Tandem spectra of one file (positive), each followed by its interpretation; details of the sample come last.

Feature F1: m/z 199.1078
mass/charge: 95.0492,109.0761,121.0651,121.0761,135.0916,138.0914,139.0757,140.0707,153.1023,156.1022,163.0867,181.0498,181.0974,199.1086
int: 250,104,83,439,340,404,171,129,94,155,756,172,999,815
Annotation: Ion C9H15N2O3+, likely [M+H]+ of C9H14N2O3; structure open. Class: Diazines. (p = 0.92). RT 28 s.
Fragment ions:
- m/z 95.0492 C6H7O+
- m/z 109.0761 C6H9N2+ (C3H6O3 lost)
- m/z 121.0651 C8H9O+ (CH6N2O2 lost)
- m/z 121.0761 C7H9N2+ (C2H6O3 lost)
- m/z 135.0916 C8H11N2+ (CH2O2 + H2O lost)
- m/z 138.0914 C8H12NO+ (CH3NO2 lost)
- m/z 139.0757 C8H11O2+ (CH4N2O lost)
- m/z 140.0707 C7H10NO2+ (C2H5NO lost)
- m/z 153.1023 C8H13N2O+ (CH2O2 lost)
- m/z 156.1022 C8H14NO2+ (HNCO lost)
- m/z 163.0867 C9H11N2O+ (2 H2O lost)
- m/z 181.0974 C9H13N2O2+ (H2O lost)
- m/z 199.1086 C9H15N2O3+ precursor
Ranked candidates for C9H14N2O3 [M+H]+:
- 2-Methyl-3-(2',3',4'-trihydroxybutyl)pyrazine, Cc1nccnc1CC(O)C(O)CO (0.25)
- 4-(6-methylpyrazin-2-yl)butane-1,2,3-triol, Cc1cncc(CC(O)C(O)CO)n1 (0.22)
- not listed (0.53)

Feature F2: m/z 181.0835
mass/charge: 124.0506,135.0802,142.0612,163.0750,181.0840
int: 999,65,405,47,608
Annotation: Ion formula C8H14NaO3+; adduct and structure open. This ion alone may not settle the call. (p = 0.91). RT 54 s.

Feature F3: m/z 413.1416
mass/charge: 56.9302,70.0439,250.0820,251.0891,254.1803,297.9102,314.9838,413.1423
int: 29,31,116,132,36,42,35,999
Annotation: Ion C17H26NaO10+, likely [M+Na]+ of C17H26O10; structure open. (p = 0.96). RT 32 s.
Fragment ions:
- m/z 250.0820 C11H15NaO5+•
- m/z 251.0891 C11H16NaO5+
- m/z 413.1423 C17H26NaO10+ precursor
Ranked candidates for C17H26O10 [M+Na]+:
- COc1cc(CC(O)CO)cc(OC)c1OC1OC(CO)C(O)C(O)C1O (0.35)
- not listed (0.65)

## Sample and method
Organism: Homo sapiens
Instrument: Q Exactive
Preparation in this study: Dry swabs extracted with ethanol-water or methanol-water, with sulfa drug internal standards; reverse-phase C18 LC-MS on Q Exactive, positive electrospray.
Sample metadata: method: C18 reverse phase, positive ESI, Q Exactive; material: saliva swab; clinical group: Staphylococcus aureus device infection; treatment: bacteriophage therapy with antibiotics; time: day 9; extract: methanol-water (4:1)
Study: Bacteriophage
Keywords: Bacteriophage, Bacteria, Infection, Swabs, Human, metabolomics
